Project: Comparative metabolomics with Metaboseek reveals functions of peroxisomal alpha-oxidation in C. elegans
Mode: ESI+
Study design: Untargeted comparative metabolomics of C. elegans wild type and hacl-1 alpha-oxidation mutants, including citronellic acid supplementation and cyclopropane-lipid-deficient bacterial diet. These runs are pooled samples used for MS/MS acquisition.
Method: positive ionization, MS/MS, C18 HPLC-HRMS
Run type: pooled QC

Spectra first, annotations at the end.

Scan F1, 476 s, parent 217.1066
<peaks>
  155.0699=1.00 (C8H11O3+)
  173.0805=0.76 (C8H13O4+)
  111.0438=0.71 (C6H7O2+)
  217.1066=0.49 (precursor)
  101.0596=0.15 (C5H9O2+)
  89.0598=0.14 (C4H9O2+)
  83.0493=0.14 (C5H7O+)
  129.0543=0.11 (C6H9O3+)
  55.0548=0.10 (C4H7+)
  70.0655=0.09
  199.0959=0.08 (C10H15O4+)
  85.0649=0.04 (C5H9O+)
  127.0751=0.04 (C7H11O2+)
  83.0856=0.04
</peaks>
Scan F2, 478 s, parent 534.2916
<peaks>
  213.1228=1.00 (C10H17N2O3+)
  70.0654=0.81 (C4H8N+)
  534.2914=0.24 (precursor)
  86.0966=0.19 (C5H12N+)
  326.2070=0.16 (C16H28N3O4+)
  116.0704=0.10 (C5H10NO2+)
  304.0507=0.06
  211.1433=0.06 (C11H19N2O2+)
  85.8635=0.05
  179.1145=0.05
  179.1054=0.04 (C11H15O2+)
  400.7406=0.04
  181.0966=0.04
  92.8588=0.03
</peaks>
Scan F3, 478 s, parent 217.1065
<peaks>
  155.0698=1.00 (C8H11O3+)
  173.0804=0.80 (C8H13O4+)
  111.0438=0.70 (C6H7O2+)
  217.1065=0.53 (precursor)
  101.0596=0.15 (C5H9O2+)
  89.0598=0.15 (C4H9O2+)
  83.0493=0.14 (C5H7O+)
  129.0542=0.11 (C6H9O3+)
  100.0392=0.10
  55.0547=0.10 (C4H7+)
  199.0959=0.09 (C10H15O4+)
  70.0654=0.05
  85.0649=0.05 (C5H9O+)
  175.0862=0.05
</peaks>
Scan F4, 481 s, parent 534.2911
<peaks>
  213.1226=1.00 (C10H17N2O3+)
  70.0655=0.71 (C4H8N+)
  534.2909=0.24 (precursor)
  86.0966=0.23 (C5H12N+)
  326.2065=0.18 (C16H28N3O4+)
  116.0701=0.10 (C5H10NO2+)
  225.1392=0.09
  179.1046=0.07
  419.2283=0.05 (C21H31N4O5+)
  179.8732=0.05
  304.0532=0.05
  459.0735=0.04
  304.0363=0.04
  397.0367=0.04
</peaks>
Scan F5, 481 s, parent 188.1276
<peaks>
  86.0965=1.00 (C5H12N+)
  132.1015=0.16 (C6H14NO2+)
  142.1223=0.15 (C8H16NO+)
  57.0340=0.05 (C3H5O+)
</peaks>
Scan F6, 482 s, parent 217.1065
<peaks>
  155.0699=1.00 (C8H11O3+)
  173.0805=0.84 (C8H13O4+)
  111.0438=0.71 (C6H7O2+)
  217.1066=0.52 (precursor)
  101.0596=0.19 (C5H9O2+)
  89.0598=0.17 (C4H9O2+)
  83.0493=0.14 (C5H7O+)
  129.0543=0.13 (C6H9O3+)
  55.0548=0.10 (C4H7+)
  199.0962=0.07 (C10H15O4+)
  85.0649=0.05 (C5H9O+)
  70.0654=0.05
  83.0858=0.04 (C6H11+)
  87.0442=0.04
</peaks>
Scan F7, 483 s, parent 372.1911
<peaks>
  257.1277=1.00 (C15H17N2O2+)
  201.1382=0.79 (C13H17N2+)
  132.0805=0.69 (C9H10N+)
  372.1901=0.53 (precursor)
  128.0703=0.53 (C6H10NO2+)
  229.1334=0.34 (C14H17N2O+)
  275.1382=0.24 (C15H19N2O3+)
  70.0654=0.23 (C4H8N+)
  84.0809=0.18 (C5H10N+)
  227.2789=0.07
  205.1383=0.06
  135.0977=0.06
  179.0864=0.05
  304.0454=0.05
</peaks>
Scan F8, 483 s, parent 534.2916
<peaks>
  213.1229=1.00 (C10H17N2O3+)
  70.0655=0.75 (C4H8N+)
  534.2911=0.24 (precursor)
  86.0965=0.21 (C5H12N+)
  326.2073=0.21 (C16H28N3O4+)
  116.0705=0.10 (C5H10NO2+)
  124.1128=0.05 (C8H14N+)
  304.0430=0.05
  419.2297=0.05
  85.8711=0.04
  308.2873=0.04
  155.0970=0.04
  179.0965=0.04
  124.1177=0.04
</peaks>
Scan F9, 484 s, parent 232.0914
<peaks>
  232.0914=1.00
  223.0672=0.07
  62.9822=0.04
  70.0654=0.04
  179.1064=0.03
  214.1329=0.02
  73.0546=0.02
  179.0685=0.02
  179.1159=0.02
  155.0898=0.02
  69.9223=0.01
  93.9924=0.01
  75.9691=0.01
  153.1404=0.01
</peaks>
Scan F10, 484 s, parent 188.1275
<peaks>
  86.0965=1.00 (C5H12N+)
  132.1016=0.17 (C6H14NO2+)
  142.1224=0.16 (C8H16NO+)
  57.0340=0.06 (C3H5O+)
  69.0702=0.03
</peaks>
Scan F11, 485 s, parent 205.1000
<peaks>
  128.0702=1.00 (C6H10NO2+)
  149.0739=0.33 (C5H13N2OS+)
  132.0474=0.15 (C5H10NOS+)
  205.0996=0.14 (precursor)
  57.0340=0.14 (C3H5O+)
  72.0446=0.13 (C3H6NO+)
  86.0601=0.12 (C4H8NO+)
  134.0631=0.12 (C5H12NOS+)
  102.0371=0.10 (C4H8NS+)
  78.0374=0.10 (C2H8NS+)
  120.0475=0.09 (C4H10NOS+)
  117.0365=0.08 (C5H9OS+)
  131.0633=0.07 (C5H11N2S+)
  114.0373=0.07 (C5H8NS+)
</peaks>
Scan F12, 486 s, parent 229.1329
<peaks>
  229.1328=1.00 (precursor)
  197.1067=0.66 (C13H13N2+)
  198.1146=0.13 (C13H14N2+•)
  181.0966=0.10
  70.0655=0.03 (C4H8N+)
  200.1068=0.02
</peaks>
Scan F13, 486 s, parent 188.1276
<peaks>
  86.0965=1.00 (C5H12N+)
  132.1015=0.16 (C6H14NO2+)
  142.1223=0.15 (C8H16NO+)
  57.0340=0.05 (C3H5O+)
</peaks>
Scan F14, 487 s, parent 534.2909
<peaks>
  213.1227=1.00 (C10H17N2O3+)
  70.0654=0.68 (C4H8N+)
  86.0964=0.22 (C5H12N+)
  326.2061=0.17 (C16H28N3O4+)
  534.2903=0.16 (precursor)
  116.0702=0.08 (C5H10NO2+)
  155.0918=0.06 (C6H11N4O+)
  179.0878=0.06
  179.1231=0.05
  227.2467=0.05
  179.1134=0.05 (C5H15N4O3+)
  169.2046=0.05
  186.0030=0.05 (C6H4NO6+)
  179.1328=0.05
</peaks>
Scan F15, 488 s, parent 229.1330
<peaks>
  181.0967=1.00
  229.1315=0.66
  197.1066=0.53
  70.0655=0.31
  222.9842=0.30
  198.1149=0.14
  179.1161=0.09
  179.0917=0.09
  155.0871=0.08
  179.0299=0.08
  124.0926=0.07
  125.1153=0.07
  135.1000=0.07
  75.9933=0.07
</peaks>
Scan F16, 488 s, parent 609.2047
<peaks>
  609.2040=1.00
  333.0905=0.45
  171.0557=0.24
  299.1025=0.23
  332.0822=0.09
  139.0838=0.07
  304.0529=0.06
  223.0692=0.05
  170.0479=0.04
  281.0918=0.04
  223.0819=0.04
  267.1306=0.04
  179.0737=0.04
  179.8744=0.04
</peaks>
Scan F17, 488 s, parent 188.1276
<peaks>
  86.0965=1.00 (C5H12N+)
  142.1223=0.15 (C8H16NO+)
  132.1016=0.14 (C6H14NO2+)
  72.0811=0.13 (C4H10N+)
  100.0755=0.07 (C5H10NO+)
  146.0597=0.05
  57.0340=0.04 (C3H5O+)
  171.1484=0.04
  179.1131=0.03
</peaks>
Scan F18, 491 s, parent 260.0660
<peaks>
  113.0342=1.00 (C4H5N2O2+)
  95.0239=0.79 (C4H3N2O+)
  120.0441=0.71 (C7H6NO+)
  242.0552=0.41 (C12H8N3O3+)
  214.0605=0.22 (C11H8N3O2+)
  85.0285=0.20 (C4H5O2+)
  260.0658=0.14 (precursor)
  85.8659=0.08
  179.1060=0.07
  85.8687=0.06
  124.1197=0.06
  238.1497=0.05
  124.1010=0.05
  142.8272=0.05
</peaks>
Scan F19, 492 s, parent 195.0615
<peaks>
  106.9981=1.00 (C3H7S2+)
  147.0583=0.48 (C5H11N2OS+)
  118.0318=0.35 (C4H8NOS+)
  124.0246=0.24 (C3H10NS2+)
  195.0616=0.16 (precursor)
  78.9672=0.11 (CH3S2+)
  178.0348=0.08 (C6H12NOS2+)
  71.0607=0.05 (C3H7N2+)
  77.0058=0.05 (C2H5OS+)
</peaks>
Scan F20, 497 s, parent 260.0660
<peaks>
  113.0342=1.00 (C4H5N2O2+)
  95.0239=0.76 (C4H3N2O+)
  120.0440=0.71 (C7H6NO+)
  242.0550=0.41 (C12H8N3O3+)
  214.0605=0.28 (C11H8N3O2+)
  243.1488=0.28
  84.0808=0.26
  187.0863=0.23
  260.0657=0.09 (precursor)
  86.0965=0.08
  179.1097=0.05
  179.0580=0.04
  179.8643=0.04
  85.8675=0.04
</peaks>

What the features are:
F1 (217.1066): Ion formula C10H17O5+; adduct and structure open. (p = 0.99)
F2 (534.2916): Likely formula C26H39N5O7 ([M+H]+, ion C26H40N5O7+). (p = 0.94)
F3 (217.1065): Ion formula C10H17O5+; adduct and structure open. (p = 0.99)
F4 (534.2911): Likely formula C26H39N5O7 ([M+H]+, ion C26H40N5O7+). (p = 0.93)
F5 (188.1276): Likely formula C9H17NO3 ([M+H]+, ion C9H18NO3+).
Candidates for C9H17NO3 [M+H]+, with the chance of each: 4-methyl-2-(propanoylamino)pentanoic acid, CCC(=O)NC(CC(C)C)C(=O)O, p=0.22 | none of these, p=0.78
F6 (217.1065): Ion formula C10H17O5+; adduct and structure open. (p = 0.99)
F7 (372.1911): Likely formula C20H25N3O4 ([M+H]+, ion C20H26N3O4+). (p = 0.94)
F8 (534.2916): Likely formula C26H39N5O7 ([M+H]+, ion C26H40N5O7+). (p = 0.93)
F9 (232.0914): Unknown.
F10 (188.1275): Likely formula C9H17NO3 ([M+H]+, ion C9H18NO3+). (p = 0.98).
Candidates for C9H17NO3 [M+H]+, with the chance of each: 4-methyl-2-(propanoylamino)pentanoic acid, CCC(=O)NC(CC(C)C)C(=O)O, p=0.22 | none of these, p=0.78
F11 (205.1000): Likely formula C8H16N2O2S ([M+H]+, ion C8H17N2O2S+). Likely class: Carboxylic acids and derivatives.
Candidates for C8H16N2O2S [M+H]+, with the chance of each: CCC(=O)NCCC(=O)NCCS (in silico), p=0.10 | none of these, p=0.90
F12 (229.1329): Ion formula C14H17N2O+; adduct and structure open.
F13 (188.1276): Likely formula C9H17NO3 ([M+H]+, ion C9H18NO3+). Likely class: Carboxylic acids and derivatives. (p = 0.98).
Candidates for C9H17NO3 [M+H]+, with the chance of each: 4-methyl-2-(propanoylamino)pentanoic acid, CCC(=O)NC(CC(C)C)C(=O)O, p=0.22 | none of these, p=0.78
F14 (534.2909): Likely formula C26H39N5O7 ([M+H]+, ion C26H40N5O7+).
F15 (229.1330): Unassigned.
F16 (609.2047): No confident match or formula.
F17 (188.1276): Likely formula C9H17NO3 ([M+H]+, ion C9H18NO3+). Likely class: Carboxylic acids and derivatives.
F18 (260.0660): Likely formula C12H9N3O4 ([M+H]+, ion C12H10N3O4+).
F19 (195.0615): Ion formula C6H15N2OS2+; adduct and structure open.
F20 (260.0660): Likely formula C12H9N3O4 ([M+H]+, ion C12H10N3O4+).
